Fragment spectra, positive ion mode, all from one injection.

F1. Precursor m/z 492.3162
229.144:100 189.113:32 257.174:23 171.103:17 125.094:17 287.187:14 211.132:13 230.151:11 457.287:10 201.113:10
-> C24H46NO9+; most likely C24H42O9 as [M+NH4]+. No structure assigned. Retention 346 s.
Assigned peaks: m/z 125.094 C8H13O+; m/z 171.103 C9H15O3+; m/z 189.113 C9H17O4+; m/z 201.113 C10H17O4+; m/z 211.132 C12H19O3+; m/z 229.144 C12H21O4+; m/z 257.174 C14H25O4+; m/z 287.187 C15H27O5+

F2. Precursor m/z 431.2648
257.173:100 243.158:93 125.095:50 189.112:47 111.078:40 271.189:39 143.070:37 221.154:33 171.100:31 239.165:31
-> C22H39O8+; most likely C22H38O8 as [M+H]+. No structure assigned. Retention 369 s.
Ranked candidates for C22H38O8 [M+H]+: CC(C)(COC(=O)CCCCCCCC(=O)O)COC(=O)CCCCCCC(=O)O (in silico), p=0.19; not listed, p=0.81
Assigned peaks: m/z 125.095 C8H13O+; m/z 143.070 C7H11O3+; m/z 171.100 C9H15O3+; m/z 189.112 C9H17O4+; m/z 221.154 C14H21O2+; m/z 239.165 C14H23O3+; m/z 243.158 C13H23O4+; m/z 257.173 C14H25O4+; m/z 271.189 C15H27O4+

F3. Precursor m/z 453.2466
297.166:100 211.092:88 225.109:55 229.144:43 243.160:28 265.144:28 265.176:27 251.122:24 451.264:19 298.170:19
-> C22H38NaO8+; most likely C22H38O8 as [M+Na]+. No structure assigned. This ion alone may not settle the call. Retention 375 s.
Assigned peaks: m/z 211.092 C9H16NaO4+; m/z 229.144 C12H21O4+; m/z 243.160 C13H23O4+; m/z 251.122 C12H20NaO4+; m/z 265.144 C15H21O4+

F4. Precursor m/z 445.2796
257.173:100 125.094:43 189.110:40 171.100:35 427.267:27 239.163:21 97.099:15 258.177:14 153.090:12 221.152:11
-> C23H41O8+; most likely C23H40O8 as [M+H]+. No structure assigned. Retention 357 s.
Ranked candidates for C23H40O8 [M+H]+: CC(C)(COC(=O)CCCCCCCC(=O)O)COC(=O)CCCCCCCC(=O)O (in silico), p=0.14; O=C(O)CCCCCCCC(=O)OCCCCCOC(=O)CCCCCCCC(=O)O (in silico), p=0.04; not listed, p=0.82
Assigned peaks: m/z 97.099 C7H13+; m/z 125.094 C8H13O+; m/z 153.090 C9H13O2+; m/z 171.100 C9H15O3+; m/z 189.110 C9H17O4+; m/z 221.152 C14H21O2+; m/z 239.163 C14H23O3+; m/z 257.173 C14H25O4+; m/z 427.267 C23H39O7+

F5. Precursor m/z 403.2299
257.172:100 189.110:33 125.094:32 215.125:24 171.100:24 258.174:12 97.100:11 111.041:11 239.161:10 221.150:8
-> C20H35O8+; most likely C20H34O8 as [M+H]+. No structure assigned. Retention 316 s.
Ranked candidates for C20H34O8 [M+H]+: CC(C)(COC(=O)CCCCCCCC(=O)O)COC(=O)CCCCC(=O)O (in silico), p=0.18; not listed, p=0.82
Assigned peaks: m/z 97.100 C7H13+; m/z 125.094 C8H13O+; m/z 171.100 C9H15O3+; m/z 189.110 C9H17O4+; m/z 215.125 C11H19O4+; m/z 221.150 C14H21O2+; m/z 239.161 C14H23O3+; m/z 257.172 C14H25O4+

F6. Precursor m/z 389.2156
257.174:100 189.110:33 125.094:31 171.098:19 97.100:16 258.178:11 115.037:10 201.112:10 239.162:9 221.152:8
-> C19H33O8+; most likely C19H32O8 as [M+H]+. No structure assigned. Class: Fatty Acyls. Retention 307 s.
Ranked candidates for C19H32O8 [M+H]+: CC(C)(COC(=O)CCCCCCCC(=O)O)COC(=O)CCCC(=O)O (in silico), p=0.17; not listed, p=0.83
Assigned peaks: m/z 97.100 C7H13+; m/z 115.037 C5H7O3+; m/z 125.094 C8H13O+; m/z 189.110 C9H17O4+; m/z 201.112 C10H17O4+; m/z 221.152 C14H21O2+; m/z 239.162 C14H23O3+; m/z 257.174 C14H25O4+

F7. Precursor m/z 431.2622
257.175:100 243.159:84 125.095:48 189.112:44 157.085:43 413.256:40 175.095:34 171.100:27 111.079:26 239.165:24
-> C22H39O8+; most likely C22H38O8 as [M+H]+. No structure assigned. Retention 342 s.
Ranked candidates for C22H38O8 [M+H]+: CC(C)(COC(=O)CCCCCCCC(=O)O)COC(=O)CCCCCCC(=O)O (in silico), p=0.19; not listed, p=0.81
Assigned peaks: m/z 111.079 C7H11O+; m/z 125.095 C8H13O+; m/z 157.085 C8H13O3+; m/z 171.100 C9H15O3+; m/z 175.095 C8H15O4+; m/z 189.112 C9H17O4+; m/z 239.165 C14H23O3+; m/z 243.159 C13H23O4+; m/z 257.175 C14H25O4+; m/z 413.256 C22H37O7+

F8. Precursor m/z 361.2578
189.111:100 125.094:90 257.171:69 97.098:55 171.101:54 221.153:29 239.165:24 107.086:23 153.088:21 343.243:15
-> C19H37O6+; most likely C19H36O6 as [M+H]+. No structure assigned. Class: Fatty Acyls. Retention 332 s.
Ranked candidates for C19H36O6 [M+H]+: CC(C)(CO)COC(=O)CCCCCCCC(=O)OCC(C)(C)CO (in silico), p=0.08; bis(5-hydroxypentyl) nonanedioate, O=C(CCCCCCCC(=O)OCCCCCO)OCCCCCO, p=0.07; not listed, p=0.85
Assigned peaks: m/z 107.086 C8H11+; m/z 125.094 C8H13O+; m/z 171.101 C9H15O3+; m/z 189.111 C9H17O4+; m/z 257.171 C14H25O4+; m/z 343.243 C19H35O5+

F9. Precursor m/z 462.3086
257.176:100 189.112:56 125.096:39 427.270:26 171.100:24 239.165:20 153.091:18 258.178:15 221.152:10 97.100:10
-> C23H44NO8+; most likely C23H40O8 as [M+NH4]+. No structure assigned. Retention 359 s.
Ranked candidates for C23H40O8 [M+NH4]+: CC(C)(COC(=O)CCCCCCCC(=O)O)COC(=O)CCCCCCCC(=O)O (in silico), p=0.14; not listed, p=0.86
Assigned peaks: m/z 97.100 C7H13+; m/z 125.096 C8H13O+; m/z 153.091 C9H13O2+; m/z 171.100 C9H15O3+; m/z 189.112 C9H17O4+; m/z 221.152 C14H21O2+; m/z 239.165 C14H23O3+; m/z 257.176 C14H25O4+; m/z 427.270 C23H39O7+

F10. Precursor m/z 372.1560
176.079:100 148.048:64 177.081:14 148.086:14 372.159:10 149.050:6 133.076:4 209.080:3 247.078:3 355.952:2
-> Trazodone, C19H22ClN5O, [M+H]+, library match (level 2). SMILES O=c1n(CCCN2CCN(c3cccc(Cl)c3)CC2)nc2ccccn12. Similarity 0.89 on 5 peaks. Retention 226 s.
Assigned peaks: m/z 148.086 C8H10N3+; m/z 176.079 C9H10N3O+ (*CCCn1nc2ccccn2c1=O); m/z 209.080 C12H9N4+; m/z 372.159 C19H23ClN5O+ precursor

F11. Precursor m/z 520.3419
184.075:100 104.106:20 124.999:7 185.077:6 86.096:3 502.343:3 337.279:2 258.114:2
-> lysophosphatidylcholine; LPC 18:2; C26H50NO7P; [M+H]+. Retention 381 s.
Assigned peaks: m/z 104.106 C5H14NO+; m/z 124.999 C2H6O4P+

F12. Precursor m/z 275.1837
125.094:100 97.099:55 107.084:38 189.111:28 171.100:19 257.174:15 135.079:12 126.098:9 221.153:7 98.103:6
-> C14H27O5+; most likely C14H26O5 as [M+H]+. No structure assigned. Retention 276 s.
Ranked candidates for C14H26O5 [M+H]+: neopentyl glycol azelate, CC(C)(CO)COC(=O)CCCCCCCC(=O)O, p=0.30; 9-(5-hydroxypentoxy)-9-oxononanoic acid, O=C(O)CCCCCCCC(=O)OCCCCCO, p=0.09; not listed, p=0.61
Assigned peaks: m/z 97.099 C7H13+; m/z 107.084 C8H11+; m/z 125.094 C8H13O+; m/z 135.079 C9H11O+; m/z 171.100 C9H15O3+; m/z 189.111 C9H17O4+; m/z 221.153 C14H21O2+; m/z 257.174 C14H25O4+

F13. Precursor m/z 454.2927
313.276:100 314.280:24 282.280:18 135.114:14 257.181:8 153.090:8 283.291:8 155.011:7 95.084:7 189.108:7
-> Fragments are those of a lysophosphatidylethanolamine. Mass fits LPE 16:0, C21H44NO7P, as [M+H]+. Retention 386 s.
Assigned peaks: m/z 95.084 C7H11+; m/z 153.090 C9H13O2+; m/z 282.280 C18H36NO+; m/z 313.276 C19H37O3+

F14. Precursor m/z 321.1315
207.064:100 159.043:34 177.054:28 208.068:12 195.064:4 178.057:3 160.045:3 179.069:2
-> C17H20O6, seen as [M+H]+. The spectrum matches mycophenolic acid, COc1c(C)c2c(c(O)c1CC=C(C)CCC(=O)O)C(=O)OC2 (MSI level 2). Retention 229 s.
Assigned peaks: m/z 159.043 C10H7O2+; m/z 177.054 C10H9O3+; m/z 179.069 C10H11O3+; m/z 195.064 C10H11O4+ (*c1c(O)c2c(c(C)c1OC)COC2=O); m/z 207.064 C11H11O4+ (*Cc1c(O)c2c(c(C)c1OC)COC2=O)

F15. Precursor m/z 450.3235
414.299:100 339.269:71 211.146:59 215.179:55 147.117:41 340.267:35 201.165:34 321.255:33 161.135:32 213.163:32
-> Putatively glycodeoxycholic acid (C26H43NO5, [M+H]+): CC(CCC(=O)NCC(=O)O)C1CCC2C3CCC4CC(O)CCC4(C)C3CC(O)C12C. Retention 323 s.
Assigned peaks: m/z 147.117 C11H15+; m/z 201.165 C15H21+; m/z 211.146 C16H19+; m/z 213.163 C16H21+; m/z 215.179 C16H23+; m/z 321.255 C24H33+; m/z 339.269 C24H35O+; m/z 414.299 C26H40NO3+

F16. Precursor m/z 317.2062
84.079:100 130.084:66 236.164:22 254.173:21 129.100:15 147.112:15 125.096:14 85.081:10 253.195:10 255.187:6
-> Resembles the [M+H]+ spectrum of Lys-C8:0 (CCCCCCCC(=O)NC(CCCCN)C(=O)O, m/z 273.2173); the precursor differs by +CO2. Likely C15H28N2O5, observed as [M+H]+. Suggests a carboxyl group added. The link is tentative. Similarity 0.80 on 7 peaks. Retention 158 s.
Assigned peaks: m/z 84.079 C5H10N+; m/z 129.100 C6H13N2O+; m/z 130.084 C6H12NO2+; m/z 147.112 C6H15N2O2+; m/z 254.173 C14H24NO3+

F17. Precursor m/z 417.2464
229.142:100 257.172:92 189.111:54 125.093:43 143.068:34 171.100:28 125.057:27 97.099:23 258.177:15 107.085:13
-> C21H37O8+; most likely C21H36O8 as [M+H]+. No structure assigned. Retention 329 s.
Ranked candidates for C21H36O8 [M+H]+: CC(C)(COC(=O)CCCCCCCC(=O)O)COC(=O)CCCCCC(=O)O (in silico), p=0.18; not listed, p=0.82
Assigned peaks: m/z 107.085 C8H11+; m/z 125.057 C7H9O2+; m/z 143.068 C7H11O3+; m/z 171.100 C9H15O3+; m/z 189.111 C9H17O4+; m/z 229.142 C12H21O4+; m/z 257.172 C14H25O4+

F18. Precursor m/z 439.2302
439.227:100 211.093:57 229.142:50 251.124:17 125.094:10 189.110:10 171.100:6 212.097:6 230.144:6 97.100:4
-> C21H36NaO8+; most likely C21H36O8 as [M+Na]+. No structure assigned. Retention 331 s.
Ranked candidates for C21H36O8 [M+Na]+: 9-[2-(8-carboxyoctanoyloxy)propoxy]-9-oxononanoic acid, CC(COC(=O)CCCCCCCC(=O)O)OC(=O)CCCCCCCC(=O)O, p=0.50; O=C(O)CCCCCCCC(=O)OCCCOC(=O)CCCCCCCC(=O)O (in silico), p=0.03; not listed, p=0.47
Assigned peaks: m/z 97.100 C7H13+; m/z 189.110 C9H17O4+; m/z 211.093 C9H16NaO4+; m/z 251.124 C12H20NaO4+; m/z 439.227 C21H36NaO8+ precursor

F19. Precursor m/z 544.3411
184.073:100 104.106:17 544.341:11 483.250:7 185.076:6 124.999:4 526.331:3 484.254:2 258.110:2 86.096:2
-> LPC 20:4, C28H50NO7P, [M+H]+; lysophosphatidylcholine by its class-specific fragments. Retention 379 s.
Assigned peaks: m/z 104.106 C5H14NO+; m/z 124.999 C2H6O4P+; m/z 544.341 C28H51NO7P+ precursor

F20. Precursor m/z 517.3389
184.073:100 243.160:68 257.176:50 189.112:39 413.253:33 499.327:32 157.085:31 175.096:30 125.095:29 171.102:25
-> C26H50N2O6P+; most likely C26H49N2O6P as [M+H]+. No structure assigned. Retention 386 s.
Assigned peaks: m/z 125.095 C8H13O+; m/z 157.085 C8H13O3+; m/z 413.253 C21H38N2O4P+; m/z 499.327 C26H48N2O5P+

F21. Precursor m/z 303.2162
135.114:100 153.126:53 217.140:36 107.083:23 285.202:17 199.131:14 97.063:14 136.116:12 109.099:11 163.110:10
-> C16H31O5+; most likely C16H30O5 as [M+H]+. No structure assigned. Class: Hydroxy acids and derivatives. Retention 319 s.
Ranked candidates for C16H30O5 [M+H]+: CC(C)(CO)COC(=O)CCCCCCCCCC(=O)O (in silico), p=0.17; not listed, p=0.83
Assigned peaks: m/z 97.063 C6H9O+; m/z 135.114 C10H15+; m/z 153.126 C10H17O+; m/z 163.110 C11H15O+; m/z 199.131 C11H19O3+; m/z 217.140 C11H21O4+; m/z 285.202 C16H29O4+

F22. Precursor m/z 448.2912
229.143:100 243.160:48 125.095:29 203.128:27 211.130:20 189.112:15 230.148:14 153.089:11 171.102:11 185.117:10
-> C22H42NO8+; most likely C22H38O8 as [M+NH4]+. No structure assigned. Retention 374 s.
Assigned peaks: m/z 125.095 C8H13O+; m/z 153.089 C9H13O2+; m/z 171.102 C9H15O3+; m/z 185.117 C10H17O3+; m/z 189.112 C9H17O4+; m/z 203.128 C10H19O4+; m/z 211.130 C12H19O3+; m/z 229.143 C12H21O4+; m/z 243.160 C13H23O4+

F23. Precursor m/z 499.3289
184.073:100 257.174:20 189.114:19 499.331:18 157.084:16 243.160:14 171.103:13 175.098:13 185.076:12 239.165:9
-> Composition C26H48N2O5P+; not identified further. This ion alone may not settle the call. Retention 385 s.

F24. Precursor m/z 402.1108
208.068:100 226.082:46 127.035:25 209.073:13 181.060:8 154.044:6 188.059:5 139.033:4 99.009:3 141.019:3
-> C16H18F2N3O7+; most likely C16H17F2N3O7 as [M+H]+. No structure assigned. Class: Organooxygen compounds. Retention 159 s.
Ranked candidates for C16H17F2N3O7 [M+H]+: O=C(O)C1OC(OC(Cn2cncn2)c2ccc(F)cc2F)C(O)C(O)C1O (in silico), p=0.22; not listed, p=0.78
Assigned peaks: m/z 208.068 C10H8F2N3+

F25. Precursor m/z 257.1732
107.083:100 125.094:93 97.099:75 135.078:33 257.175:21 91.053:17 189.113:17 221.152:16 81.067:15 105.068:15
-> Composition C14H25O4+; not identified further. Retention 276 s.
Ranked candidates for C14H24O4 [M+H]+: 1,7-dioxacyclohexadecane-8,16-dione, O=C1CCCCCCCC(=O)OCCCCCO1, p=0.26; 3,3-dimethyl-1,5-dioxacyclotetradecane-6,14-dione, CC1(C)COC(=O)CCCCCCCC(=O)OC1, p=0.23; not listed, p=0.51
Assigned peaks: m/z 91.053 C7H7+; m/z 105.068 C8H9+; m/z 107.083 C8H11+; m/z 125.094 C8H13O+; m/z 135.078 C9H11O+; m/z 189.113 C9H17O4+; m/z 221.152 C14H21O2+; m/z 257.175 C14H25O4+ precursor

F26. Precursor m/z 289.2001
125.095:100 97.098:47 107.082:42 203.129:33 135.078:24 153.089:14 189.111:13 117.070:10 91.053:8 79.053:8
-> C15H29O5+; most likely C15H28O5 as [M+H]+. No structure assigned. Retention 328 s.
Ranked candidates for C15H28O5 [M+H]+: COC(=O)CCCCCCCC(=O)OCC(C)(C)CO (in silico), p=0.11; not listed, p=0.89
Assigned peaks: m/z 79.053 C6H7+; m/z 91.053 C7H7+; m/z 117.070 C9H9+; m/z 125.095 C8H13O+; m/z 135.078 C9H11O+; m/z 153.089 C9H13O2+; m/z 189.111 C9H17O4+; m/z 203.129 C10H19O4+

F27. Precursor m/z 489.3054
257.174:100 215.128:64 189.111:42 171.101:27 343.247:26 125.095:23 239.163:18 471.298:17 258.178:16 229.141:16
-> C25H45O9+; most likely C25H44O9 as [M+H]+. No structure assigned. Retention 360 s.
Assigned peaks: m/z 125.095 C8H13O+; m/z 171.101 C9H15O3+; m/z 189.111 C9H17O4+; m/z 215.128 C11H19O4+; m/z 229.141 C12H21O4+; m/z 239.163 C14H23O3+; m/z 257.174 C14H25O4+; m/z 343.247 C19H35O5+; m/z 471.298 C25H43O8+

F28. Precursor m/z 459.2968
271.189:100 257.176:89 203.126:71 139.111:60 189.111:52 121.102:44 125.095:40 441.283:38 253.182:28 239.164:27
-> C24H43O8+; most likely C24H42O8 as [M+H]+. No structure assigned. Retention 373 s.
Ranked candidates for C24H42O8 [M+H]+: COC(=O)CCCCCCCC(=O)OCC(C)(C)COC(=O)CCCCCCCC(=O)O (in silico), p=0.19; not listed, p=0.81
Assigned peaks: m/z 121.102 C9H13+; m/z 125.095 C8H13O+; m/z 139.111 C9H15O+; m/z 189.111 C9H17O4+; m/z 203.126 C10H19O4+; m/z 239.164 C14H23O3+; m/z 257.176 C14H25O4+; m/z 271.189 C15H27O4+; m/z 441.283 C24H41O7+

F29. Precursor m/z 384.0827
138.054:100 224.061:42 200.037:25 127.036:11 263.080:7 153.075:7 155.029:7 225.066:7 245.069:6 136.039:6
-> C16H15F2N3O4S, [M+H]+: Pantoprazole or an isomer (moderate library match). S(=O)(Cc1nccc(OC)c1OC)c1nc2cc(OC(F)F)ccc2[nH]1. Retention 228 s.

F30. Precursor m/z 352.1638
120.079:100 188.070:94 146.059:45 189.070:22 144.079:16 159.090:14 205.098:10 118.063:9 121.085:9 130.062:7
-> Level 3: C20H21N3O3 | [M+H]+ | H-phe-trp-oh or isomer | NC(Cc1ccccc1)C(=O)NC(Cc1c[nH]c2ccccc12)C(=O)O. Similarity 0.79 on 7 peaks. Retention 197 s.
Assigned peaks: m/z 120.079 C8H10N+; m/z 146.059 C9H8NO+; m/z 159.090 C10H11N2+; m/z 188.070 C11H10NO2+

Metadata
Organism or sample type: Homo sapiens
Acquired on: maXis
Sample: material: plasma
Title: S aureus infection biomarkers
